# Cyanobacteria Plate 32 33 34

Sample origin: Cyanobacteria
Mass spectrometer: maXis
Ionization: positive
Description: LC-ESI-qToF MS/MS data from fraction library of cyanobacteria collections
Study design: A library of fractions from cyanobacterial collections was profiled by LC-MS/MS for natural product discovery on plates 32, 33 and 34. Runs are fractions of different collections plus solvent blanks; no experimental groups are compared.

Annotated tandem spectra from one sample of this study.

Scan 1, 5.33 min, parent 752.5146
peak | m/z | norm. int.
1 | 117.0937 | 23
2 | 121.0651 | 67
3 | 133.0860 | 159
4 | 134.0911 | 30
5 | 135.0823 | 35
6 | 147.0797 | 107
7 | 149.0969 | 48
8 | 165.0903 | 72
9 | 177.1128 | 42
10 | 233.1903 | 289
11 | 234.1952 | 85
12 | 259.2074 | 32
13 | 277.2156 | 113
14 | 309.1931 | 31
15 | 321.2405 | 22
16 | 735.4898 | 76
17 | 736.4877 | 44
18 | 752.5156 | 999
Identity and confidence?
C38H74NO13+; most likely C38H70O13 as [M+NH4]+. No structure assigned. (p = 0.96).
Assigned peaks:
- 752.5156 C38H74NO13+ precursor
- 736.4877 C37H70NO13+ loss of CH4
- 735.4898 C38H71O13+ loss of NH3
- 321.2405 C20H33O3+
- 309.1931 C17H27NO4+•
- 277.2156 C18H29O2+
- 233.1903 C16H25O+
- 177.1128 C8H17O4+
- 165.0903 C10H13O2+
- 149.0969 C10H13O+
- 147.0797 C10H11O+
- 133.0860 C6H13O3+
- 121.0651 C8H9O+
Candidates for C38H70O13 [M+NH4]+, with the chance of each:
- 0.48 CC(C)(C)CC(C)(C)c1ccc(OCCOCCOCCOCCOCCOCCOCCOCCOCCOCCOCCOCCO)cc1
- 0.12 CCCCCCCCc1ccc(OCCOCCOCCOCCOCCOCCOCCOCCOCCOCCOCCOCCO)cc1
- 0.40 none of these

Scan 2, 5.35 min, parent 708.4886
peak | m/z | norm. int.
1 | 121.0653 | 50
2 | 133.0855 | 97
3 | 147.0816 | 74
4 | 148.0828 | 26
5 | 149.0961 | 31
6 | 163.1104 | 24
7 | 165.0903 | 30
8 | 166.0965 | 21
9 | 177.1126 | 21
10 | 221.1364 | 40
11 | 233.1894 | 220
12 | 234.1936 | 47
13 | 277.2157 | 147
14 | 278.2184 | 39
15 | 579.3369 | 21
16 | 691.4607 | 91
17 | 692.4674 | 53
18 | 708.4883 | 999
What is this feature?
C36H70NO12+; most likely C36H66O12 as [M+NH4]+. No structure assigned. (p = 0.93).
Assigned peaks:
- 708.4883 C36H70NO12+ precursor
- 691.4607 C36H67O12+ loss of NH3
- 579.3369 C28H51O12+ loss of C8H19N
- 277.2157 C18H29O2+
- 233.1894 C16H25O+
- 177.1126 C8H17O4+
- 165.0903 C10H13O2+
- 149.0961 C10H13O+
- 133.0855 C6H13O3+
- 121.0653 C8H9O+
Candidates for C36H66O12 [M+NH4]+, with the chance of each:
- 0.51 Octoxynol-11, CC(C)(C)CC(C)(C)c1ccc(OCCOCCOCCOCCOCCOCCOCCOCCOCCOCCOCCO)cc1
- 0.11 CCCCCCCCc1ccc(OCCOCCOCCOCCOCCOCCOCCOCCOCCOCCOCCO)cc1
- 0.38 none of these

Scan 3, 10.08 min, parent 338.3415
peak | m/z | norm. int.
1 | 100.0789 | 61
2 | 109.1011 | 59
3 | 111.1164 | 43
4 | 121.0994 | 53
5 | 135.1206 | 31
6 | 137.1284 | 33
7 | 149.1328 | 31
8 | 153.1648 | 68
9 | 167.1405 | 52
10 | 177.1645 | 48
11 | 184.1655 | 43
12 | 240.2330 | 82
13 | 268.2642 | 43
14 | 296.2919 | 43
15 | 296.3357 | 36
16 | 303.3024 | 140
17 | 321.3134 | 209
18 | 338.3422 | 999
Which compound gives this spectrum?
[M+H]+ of FA 22:1 amide, C22H43NO. (p = 0.97).
Assigned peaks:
- 338.3422 C22H44NO+ precursor
- 321.3134 C22H41O+ loss of NH3
- 303.3024 C22H39+ loss of H2O + NH3
- 268.2642 C17H34NO+ loss of C5H10
- 240.2330 C15H30NO+ loss of C7H14
- 177.1645 C13H21+ loss of C9H23NO
- 149.1328 C11H17+ loss of C11H27NO
- 111.1164 C8H15+
- 109.1011 C8H13+

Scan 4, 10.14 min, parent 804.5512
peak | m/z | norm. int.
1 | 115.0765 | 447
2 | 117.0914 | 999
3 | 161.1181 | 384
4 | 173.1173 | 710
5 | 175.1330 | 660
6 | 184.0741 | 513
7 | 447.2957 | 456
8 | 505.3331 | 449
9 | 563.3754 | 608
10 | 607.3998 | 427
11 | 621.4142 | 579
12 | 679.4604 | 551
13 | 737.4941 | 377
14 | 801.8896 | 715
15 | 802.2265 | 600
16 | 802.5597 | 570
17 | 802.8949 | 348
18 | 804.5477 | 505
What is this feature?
phosphatidylcholine; PC 38:7; C46H78NO8P; [M+H]+.
Assigned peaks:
- 804.5477 C46H79NO8P+ precursor
- 737.4941 C45H70O6P+ loss of CH9NO2
- 184.0741 C5H15NO4P+
- 117.0914 C6H13O2+
